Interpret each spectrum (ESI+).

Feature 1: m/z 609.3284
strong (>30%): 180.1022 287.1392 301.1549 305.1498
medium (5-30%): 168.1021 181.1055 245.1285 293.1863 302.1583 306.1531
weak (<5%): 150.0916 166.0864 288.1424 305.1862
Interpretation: The ion is C33H45N4O7+. Class: Tetrapyrroles and derivatives. Eluted at 239 s.
Peaks: 305.1862 C17H25N2O3+ | 305.1498 C16H21N2O4+ | 301.1549 C17H21N2O3+ | 293.1863 C16H25N2O3+ | 287.1392 C16H19N2O3+ | 245.1285 C14H17N2O2+ | 180.1022 C10H14NO2+ | 168.1021 C9H14NO2+ | 166.0864 C9H12NO2+ | 150.0916 C9H12NO+

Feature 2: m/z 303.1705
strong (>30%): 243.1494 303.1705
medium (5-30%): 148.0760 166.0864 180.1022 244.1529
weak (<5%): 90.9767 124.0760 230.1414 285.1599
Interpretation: The ion is C17H23N2O3+. Class: Tetrapyrroles and derivatives. Eluted at 240 s.
Peaks: 303.1705 precursor | 285.1599 C17H21N2O2+ | 243.1494 C15H19N2O+ | 180.1022 C10H14NO2+ | 166.0864 C9H12NO2+ | 148.0760 C9H10NO+ | 124.0760 C7H10NO+

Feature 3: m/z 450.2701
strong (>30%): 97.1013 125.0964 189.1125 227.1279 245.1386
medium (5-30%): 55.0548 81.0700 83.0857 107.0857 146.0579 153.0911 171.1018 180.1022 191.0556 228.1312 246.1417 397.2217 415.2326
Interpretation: The ion is C21H40NO9+. Class: Glycerolipids. Eluted at 241 s.
Peaks: 415.2326 C21H35O8+ | 397.2217 C21H33O7+ | 245.1386 C12H21O5+ | 227.1279 C12H19O4+ | 191.0556 C7H11O6+ | 189.1125 C9H17O4+ | 180.1022 C10H14NO2+ | 171.1018 C9H15O3+ | 153.0911 C9H13O2+ | 125.0964 C8H13O+ | 107.0857 C8H11+ | 97.1013 C7H13+ | 83.0857 C6H11+ | 81.0700 C6H9+ | 55.0548 C4H7+

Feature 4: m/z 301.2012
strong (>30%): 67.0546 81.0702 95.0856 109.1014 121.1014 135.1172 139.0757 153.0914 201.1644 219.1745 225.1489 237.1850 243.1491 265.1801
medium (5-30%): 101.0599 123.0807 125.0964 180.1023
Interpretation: Ion C16H29O5+, likely [M+H]+ of C16H28O5; structure open. Eluted at 243 s.
Peaks: 265.1801 C16H25O3+ | 237.1850 C15H25O2+ | 225.1489 C13H21O3+ | 219.1745 C15H23O+ | 201.1644 C15H21+ | 153.0914 C9H13O2+ | 139.0757 C8H11O2+ | 135.1172 C10H15+ | 125.0964 C8H13O+ | 123.0807 C8H11O+ | 121.1014 C9H13+ | 109.1014 C8H13+ | 101.0599 C5H9O2+ | 95.0856 C7H11+ | 81.0702 C6H9+ | 67.0546 C5H7+
Structure candidates for C16H28O5 [M+H]+, most likely first: O=C(O)CCCCCCCC(=O)CCCCCCC(=O)O (in silico) (0.11) | not listed (0.89)

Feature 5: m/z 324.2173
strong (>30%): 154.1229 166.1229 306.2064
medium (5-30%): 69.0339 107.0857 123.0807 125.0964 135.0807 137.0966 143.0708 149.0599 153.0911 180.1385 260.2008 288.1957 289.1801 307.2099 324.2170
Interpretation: The ion is C18H30NO4+. Eluted at 246 s.
Peaks: 324.2170 precursor | 306.2064 C18H28NO3+ | 289.1801 C18H25O3+ | 288.1957 C18H26NO2+ | 260.2008 C17H26NO+ | 180.1385 C11H18NO+ | 166.1229 C10H16NO+ | 154.1229 C9H16NO+ | 153.0911 C9H13O2+ | 149.0599 C9H9O2+ | 143.0708 C7H11O3+ | 137.0966 C9H13O+ | 135.0807 C9H11O+ | 125.0964 C8H13O+ | 123.0807 C8H11O+ | 107.0857 C8H11+ | 69.0339 C4H5O+

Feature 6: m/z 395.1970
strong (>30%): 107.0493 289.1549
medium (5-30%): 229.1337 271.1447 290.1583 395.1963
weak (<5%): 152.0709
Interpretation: Ion C23H27N2O4+, likely [M+H]+ of C23H26N2O4; structure open. Eluted at 247 s.
Peaks: 395.1963 precursor | 289.1549 C16H21N2O3+ | 271.1447 C16H19N2O2+ | 229.1337 C14H17N2O+ | 152.0709 C8H10NO2+ | 107.0493 C7H7O+

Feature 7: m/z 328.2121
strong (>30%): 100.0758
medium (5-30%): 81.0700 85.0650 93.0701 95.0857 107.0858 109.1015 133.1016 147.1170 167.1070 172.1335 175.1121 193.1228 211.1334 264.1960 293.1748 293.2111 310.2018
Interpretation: The ion is C17H30NO5+. Eluted at 249 s.
Peaks: 310.2018 C17H28NO4+ | 293.1748 C17H25O4+ | 264.1960 C16H26NO2+ | 211.1334 C12H19O3+ | 193.1228 C12H17O2+ | 175.1121 C12H15O+ | 172.1335 C9H18NO2+ | 167.1070 C10H15O2+ | 147.1170 C11H15+ | 133.1016 C10H13+ | 109.1015 C8H13+ | 107.0858 C8H11+ | 100.0758 C5H10NO+ | 95.0857 C7H11+ | 93.0701 C7H9+ | 85.0650 C5H9O+ | 81.0700 C6H9+

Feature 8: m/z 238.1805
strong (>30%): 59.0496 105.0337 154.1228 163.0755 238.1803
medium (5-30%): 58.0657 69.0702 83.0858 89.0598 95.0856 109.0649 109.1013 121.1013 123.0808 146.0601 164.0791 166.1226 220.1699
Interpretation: The ion is C14H24NO2+. Eluted at 250 s.
Peaks: 238.1803 precursor | 220.1699 C14H22NO+ | 166.1226 C10H16NO+ | 154.1228 C9H16NO+ | 123.0808 C8H11O+ | 121.1013 C9H13+ | 109.1013 C8H13+ | 109.0649 C7H9O+ | 105.0337 C7H5O+ | 95.0856 C7H11+ | 83.0858 C6H11+ | 69.0702 C5H9+ | 59.0496 C3H7O+ | 58.0657 C3H8N+

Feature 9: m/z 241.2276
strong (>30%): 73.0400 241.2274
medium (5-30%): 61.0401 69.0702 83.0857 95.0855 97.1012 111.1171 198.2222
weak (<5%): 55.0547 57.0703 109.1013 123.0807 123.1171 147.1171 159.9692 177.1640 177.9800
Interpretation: Ion C14H29N2O+, likely [M+H]+ of C14H28N2O; structure open. Eluted at 257 s.
Peaks: 241.2274 precursor | 198.2222 C13H28N+ | 177.1640 C13H21+ | 123.1171 C9H15+ | 123.0807 C8H11O+ | 111.1171 C8H15+ | 109.1013 C8H13+ | 97.1012 C7H13+ | 95.0855 C7H11+ | 83.0857 C6H11+ | 73.0400 C2H5N2O+ | 69.0702 C5H9+ | 57.0703 C4H9+ | 55.0547 C4H7+
Structure candidates for C14H28N2O [M+H]+, most likely first: 5,5-dipentyl-1,3-diazinan-2-one, CCCCCC1(CCCCC)CNC(=O)NC1 (0.08) | 4-undecylimidazolidin-2-one, CCCCCCCCCCCC1CNC(=O)N1 (0.08) | not listed (0.84)

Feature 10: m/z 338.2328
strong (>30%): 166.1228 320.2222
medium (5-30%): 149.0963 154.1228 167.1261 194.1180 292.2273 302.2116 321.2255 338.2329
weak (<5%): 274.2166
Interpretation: Ion C19H32NO4+, likely [M+H]+ of C19H31NO4; structure open. Eluted at 259 s.
Peaks: 338.2329 precursor | 320.2222 C19H30NO3+ | 302.2116 C19H28NO2+ | 292.2273 C18H30NO2+ | 274.2166 C18H28NO+ | 194.1180 C11H16NO2+ | 166.1228 C10H16NO+ | 154.1228 C9H16NO+ | 149.0963 C10H13O+

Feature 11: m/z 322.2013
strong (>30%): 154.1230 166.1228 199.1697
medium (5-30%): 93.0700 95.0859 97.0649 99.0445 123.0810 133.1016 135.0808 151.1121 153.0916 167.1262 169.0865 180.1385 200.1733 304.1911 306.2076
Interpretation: The ion is C18H28NO4+. Eluted at 259 s.
Peaks: 304.1911 C18H26NO3+ | 199.1697 C12H23O2+ | 180.1385 C11H18NO+ | 169.0865 C9H13O3+ | 166.1228 C10H16NO+ | 154.1230 C9H16NO+ | 153.0916 C9H13O2+ | 151.1121 C10H15O+ | 135.0808 C9H11O+ | 133.1016 C10H13+ | 123.0810 C8H11O+ | 99.0445 C5H7O2+ | 97.0649 C6H9O+ | 95.0859 C7H11+ | 93.0700 C7H9+

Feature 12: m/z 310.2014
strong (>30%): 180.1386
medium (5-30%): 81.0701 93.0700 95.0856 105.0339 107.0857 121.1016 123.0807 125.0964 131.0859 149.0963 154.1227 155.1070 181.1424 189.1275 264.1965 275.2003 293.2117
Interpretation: The ion is C17H28NO4+. Eluted at 260 s.
Peaks: 264.1965 C16H26NO2+ | 189.1275 C13H17O+ | 180.1386 C11H18NO+ | 155.1070 C9H15O2+ | 154.1227 C9H16NO+ | 149.0963 C10H13O+ | 131.0859 C10H11+ | 125.0964 C8H13O+ | 123.0807 C8H11O+ | 121.1016 C9H13+ | 107.0857 C8H11+ | 105.0339 C7H5O+ | 95.0856 C7H11+ | 93.0700 C7H9+ | 81.0701 C6H9+

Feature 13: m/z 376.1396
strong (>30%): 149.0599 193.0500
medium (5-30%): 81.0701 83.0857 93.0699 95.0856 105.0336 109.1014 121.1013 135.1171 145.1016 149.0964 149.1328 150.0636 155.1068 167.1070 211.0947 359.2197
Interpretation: Ion C19H22NO7+, likely [M+NH4]+ of C19H18O7; structure open. Class: Benzene and substituted derivatives. Eluted at 261 s.
Peaks: 193.0500 C10H9O4+ | 167.1070 C10H15O2+ | 155.1068 C9H15O2+ | 149.1328 C11H17+ | 149.0964 C10H13O+ | 149.0599 C9H9O2+ | 145.1016 C11H13+ | 135.1171 C10H15+ | 121.1013 C9H13+ | 109.1014 C8H13+ | 105.0336 C7H5O+ | 95.0856 C7H11+ | 93.0699 C7H9+ | 83.0857 C6H11+ | 81.0701 C6H9+

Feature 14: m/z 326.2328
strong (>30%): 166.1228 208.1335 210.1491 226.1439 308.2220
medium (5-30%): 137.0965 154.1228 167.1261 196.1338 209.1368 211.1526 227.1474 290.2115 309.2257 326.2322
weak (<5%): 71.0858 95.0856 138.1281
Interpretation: Ion C18H32NO4+, likely [M+H]+ of C18H31NO4; structure open. Eluted at 262 s.
Peaks: 326.2322 precursor | 308.2220 C18H30NO3+ | 290.2115 C18H28NO2+ | 226.1439 C12H20NO3+ | 210.1491 C12H20NO2+ | 208.1335 C12H18NO2+ | 196.1338 C11H18NO2+ | 166.1228 C10H16NO+ | 154.1228 C9H16NO+ | 138.1281 C9H16N+ | 137.0965 C9H13O+ | 95.0856 C7H11+ | 71.0858 C5H11+

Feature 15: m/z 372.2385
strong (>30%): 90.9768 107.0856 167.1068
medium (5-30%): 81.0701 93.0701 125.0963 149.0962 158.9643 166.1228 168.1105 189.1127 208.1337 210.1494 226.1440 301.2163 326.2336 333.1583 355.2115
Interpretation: Ion C19H34NO6+, likely [M+NH4]+ of C19H30O6; structure open. Eluted at 262 s.
Peaks: 355.2115 C19H31O6+ | 326.2336 C18H32NO4+ | 226.1440 C12H20NO3+ | 210.1494 C12H20NO2+ | 208.1337 C12H18NO2+ | 189.1127 C9H17O4+ | 167.1068 C10H15O2+ | 166.1228 C10H16NO+ | 149.0962 C10H13O+ | 125.0963 C8H13O+ | 107.0856 C8H11+ | 93.0701 C7H9+ | 81.0701 C6H9+

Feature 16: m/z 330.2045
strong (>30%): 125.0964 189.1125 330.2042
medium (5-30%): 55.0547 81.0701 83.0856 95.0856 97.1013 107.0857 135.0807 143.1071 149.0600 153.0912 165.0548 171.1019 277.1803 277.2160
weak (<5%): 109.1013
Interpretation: The ion is C18H29NNaO3+. Another ion of the same compound would help confirm this. Eluted at 263 s.
Peaks: 330.2042 precursor | 277.2160 C18H29O2+ | 277.1803 C17H25O3+ | 171.1019 C9H15O3+ | 165.0548 C9H9O3+ | 153.0912 C9H13O2+ | 149.0600 C9H9O2+ | 143.1071 C8H15O2+ | 135.0807 C9H11O+ | 125.0964 C8H13O+ | 109.1013 C8H13+ | 107.0857 C8H11+ | 97.1013 C7H13+ | 95.0856 C7H11+ | 83.0856 C6H11+ | 81.0701 C6H9+ | 55.0547 C4H7+

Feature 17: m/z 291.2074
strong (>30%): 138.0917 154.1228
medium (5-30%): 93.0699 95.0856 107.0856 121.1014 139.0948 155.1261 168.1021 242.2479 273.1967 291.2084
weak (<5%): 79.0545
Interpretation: Ion C17H27N2O2+; neutral C17H26N2O2, RDBE 6; structure open. Eluted at 266 s.
Peaks: 291.2084 precursor | 273.1967 C17H25N2O+ | 168.1021 C9H14NO2+ | 154.1228 C9H16NO+ | 138.0917 C8H12NO+ | 121.1014 C9H13+ | 107.0856 C8H11+ | 95.0856 C7H11+ | 93.0699 C7H9+ | 79.0545 C6H7+

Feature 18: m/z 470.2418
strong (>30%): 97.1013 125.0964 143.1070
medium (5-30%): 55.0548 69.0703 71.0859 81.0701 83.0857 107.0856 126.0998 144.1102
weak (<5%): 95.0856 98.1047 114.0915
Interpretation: Ion C20H40NO9S+, likely [M+NH4]+ of C20H36O9S; structure open. Class: Fatty Acyls. Eluted at 269 s.
Peaks: 143.1070 C8H15O2+ | 125.0964 C8H13O+ | 107.0856 C8H11+ | 97.1013 C7H13+ | 95.0856 C7H11+ | 83.0857 C6H11+ | 81.0701 C6H9+ | 71.0859 C5H11+ | 69.0703 C5H9+ | 55.0548 C4H7+

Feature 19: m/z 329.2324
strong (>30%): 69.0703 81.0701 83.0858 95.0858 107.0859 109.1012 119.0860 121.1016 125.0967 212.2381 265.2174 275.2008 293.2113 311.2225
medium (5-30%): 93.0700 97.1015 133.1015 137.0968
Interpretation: The ion is C18H33O5+. Eluted at 272 s.
Peaks: 311.2225 C18H31O4+ | 293.2113 C18H29O3+ | 275.2008 C18H27O2+ | 265.2174 C17H29O2+ | 137.0968 C9H13O+ | 133.1015 C10H13+ | 125.0967 C8H13O+ | 121.1016 C9H13+ | 119.0860 C9H11+ | 109.1012 C8H13+ | 107.0859 C8H11+ | 97.1015 C7H13+ | 95.0858 C7H11+ | 93.0700 C7H9+ | 83.0858 C6H11+ | 81.0701 C6H9+ | 69.0703 C5H9+

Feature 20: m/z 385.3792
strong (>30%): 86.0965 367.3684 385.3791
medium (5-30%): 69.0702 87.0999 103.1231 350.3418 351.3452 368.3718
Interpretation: Level 3: related to the [M+H]+ ion of 3-hydroxylauroyl cadaverine, CCCCCCCCCC(O)CC(=O)NCCCCCN, with +C6H12 (+84.0939 Da). (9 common, 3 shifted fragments) So [M+H]+ of C23H48N2O2. The scaffold is a hypothesis. Eluted at 279 s.
Peaks: 385.3791 precursor | 367.3684 C23H47N2O+ | 350.3418 C23H44NO+ | 103.1231 C5H15N2+ | 86.0965 C5H12N+ | 69.0702 C5H9+

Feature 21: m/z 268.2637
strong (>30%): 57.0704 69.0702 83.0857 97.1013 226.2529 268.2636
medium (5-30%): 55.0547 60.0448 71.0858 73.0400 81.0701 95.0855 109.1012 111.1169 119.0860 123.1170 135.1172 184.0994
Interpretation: The ion is C17H34NO+. Eluted at 285 s.
Peaks: 268.2636 precursor | 226.2529 C15H32N+ | 135.1172 C10H15+ | 123.1170 C9H15+ | 119.0860 C9H11+ | 111.1169 C8H15+ | 109.1012 C8H13+ | 97.1013 C7H13+ | 95.0855 C7H11+ | 83.0857 C6H11+ | 81.0701 C6H9+ | 71.0858 C5H11+ | 69.0702 C5H9+ | 60.0448 C2H6NO+ | 57.0704 C4H9+ | 55.0547 C4H7+

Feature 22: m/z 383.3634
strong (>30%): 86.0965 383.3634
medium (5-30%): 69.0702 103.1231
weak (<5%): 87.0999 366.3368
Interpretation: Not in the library, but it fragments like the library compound (CCCCCCCCCCCCCCC(=O)NCCCCCN) offset by +56.0262 = +C3H4O. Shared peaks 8, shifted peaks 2. Ion C23H47N2O2+, neutral C23H46N2O2. The formula is firmer than the structure. Eluted at 286 s.
Peaks: 383.3634 precursor | 366.3368 C23H44NO2+ | 103.1231 C5H15N2+ | 86.0965 C5H12N+

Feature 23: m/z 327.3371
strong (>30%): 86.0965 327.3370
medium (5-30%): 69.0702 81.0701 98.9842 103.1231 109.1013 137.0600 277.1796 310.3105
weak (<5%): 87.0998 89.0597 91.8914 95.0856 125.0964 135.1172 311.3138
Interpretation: Ion C20H43N2O+, likely [M+H]+ of C20H42N2O; structure open. Class: Fatty Acyls. Eluted at 301 s.
Peaks: 327.3370 precursor | 310.3105 C20H40NO+ | 135.1172 C10H15+ | 125.0964 C8H13O+ | 109.1013 C8H13+ | 103.1231 C5H15N2+ | 95.0856 C7H11+ | 86.0965 C5H12N+ | 81.0701 C6H9+ | 69.0702 C5H9+

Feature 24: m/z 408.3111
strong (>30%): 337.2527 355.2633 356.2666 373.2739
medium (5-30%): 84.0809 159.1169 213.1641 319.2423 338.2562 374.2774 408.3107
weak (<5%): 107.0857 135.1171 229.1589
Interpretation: The ion is C24H42NO4+. Class: Steroids and steroid derivatives. Eluted at 302 s.
Peaks: 408.3107 precursor | 373.2739 C24H37O3+ | 355.2633 C24H35O2+ | 337.2527 C24H33O+ | 319.2423 C24H31+ | 213.1641 C16H21+ | 159.1169 C12H15+ | 135.1171 C10H15+ | 107.0857 C8H11+

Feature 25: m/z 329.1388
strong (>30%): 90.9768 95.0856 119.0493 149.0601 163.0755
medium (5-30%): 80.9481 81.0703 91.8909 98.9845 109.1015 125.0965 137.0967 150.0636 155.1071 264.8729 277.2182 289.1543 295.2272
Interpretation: Ion C19H21O5+, likely [M+H]+ of C19H20O5; structure open. Eluted at 321 s.
Peaks: 163.0755 C10H11O2+ | 155.1071 C9H15O2+ | 149.0601 C9H9O2+ | 137.0967 C9H13O+ | 125.0965 C8H13O+ | 119.0493 C8H7O+ | 109.1015 C8H13+ | 95.0856 C7H11+ | 81.0703 C6H9+
Structure candidates for C19H20O5 [M+H]+, most likely first: 2-(2-benzoyloxyethoxy)ethyl 4-methylbenzoate, Cc1ccc(C(=O)OCCOCCOC(=O)c2ccccc2)cc1 (0.18) | not listed (0.82)

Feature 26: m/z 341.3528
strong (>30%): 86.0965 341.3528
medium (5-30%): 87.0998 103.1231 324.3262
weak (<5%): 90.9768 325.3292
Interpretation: Ion C21H45N2O+, likely [M+H]+ of C21H44N2O; structure open. Class: Fatty Acyls. Eluted at 322 s.
Peaks: 341.3528 precursor | 324.3262 C21H42NO+ | 103.1231 C5H15N2+ | 86.0965 C5H12N+
Structure candidates for C21H44N2O [M+H]+, most likely first: N-(5-aminopentyl)hexadecanamide, CCCCCCCCCCCCCCCC(=O)NCCCCCN (in silico) (0.11) | not listed (0.89)

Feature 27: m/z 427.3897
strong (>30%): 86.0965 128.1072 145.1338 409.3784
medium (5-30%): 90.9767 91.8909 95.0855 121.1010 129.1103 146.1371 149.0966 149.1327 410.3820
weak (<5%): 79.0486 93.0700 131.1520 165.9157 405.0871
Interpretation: Ion C25H51N2O3+, likely [M+H]+ of C25H50N2O3; structure open. Eluted at 322 s.
Peaks: 409.3784 C25H49N2O2+ | 149.1327 C11H17+ | 149.0966 C10H13O+ | 145.1338 C7H17N2O+ | 128.1072 C7H14NO+ | 121.1010 C9H13+ | 95.0855 C7H11+ | 93.0700 C7H9+ | 86.0965 C5H12N+
Structure candidates for C25H50N2O3 [M+H]+, most likely first: CCCCCCC(O)CCCCCCCCCCC(=O)NCCCCCNC(C)=O (in silico) (0.13) | not listed (0.87)

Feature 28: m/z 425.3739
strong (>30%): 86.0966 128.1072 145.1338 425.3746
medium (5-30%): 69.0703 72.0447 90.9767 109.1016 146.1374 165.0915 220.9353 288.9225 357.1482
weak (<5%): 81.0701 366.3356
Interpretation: Ion C25H49N2O3+, likely [M+H]+ of C25H48N2O3; structure open. Eluted at 332 s.
Peaks: 425.3746 precursor | 165.0915 C10H13O2+ | 145.1338 C7H17N2O+ | 128.1072 C7H14NO+ | 109.1016 C8H13+ | 86.0966 C5H12N+ | 81.0701 C6H9+ | 72.0447 C3H6NO+ | 69.0703 C5H9+

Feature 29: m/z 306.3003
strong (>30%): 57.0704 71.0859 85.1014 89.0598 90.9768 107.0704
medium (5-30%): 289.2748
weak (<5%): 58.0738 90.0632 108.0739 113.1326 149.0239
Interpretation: Ion C17H40NO3+, likely [M+NH4]+ of C17H36O3; structure open. Class: Organooxygen compounds. Eluted at 376 s.
Peaks: 289.2748 C17H37O3+ | 113.1326 C8H17+ | 107.0704 C4H11O3+ | 85.1014 C6H13+ | 71.0859 C5H11+ | 57.0704 C4H9+
Structure candidates for C17H36O3 [M+NH4]+, most likely first: 2-(2-tridecoxyethoxy)ethanol, CCCCCCCCCCCCCOCCOCCO (0.16) | not listed (0.84)

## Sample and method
Organism: Homo sapiens
Instrument: Q Exactive
Study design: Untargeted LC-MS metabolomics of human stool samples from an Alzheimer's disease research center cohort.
Sample metadata: material: stool
Project: U19 Stanford ADRC Samples
Tags: metabolomics, stool samples
MassIVE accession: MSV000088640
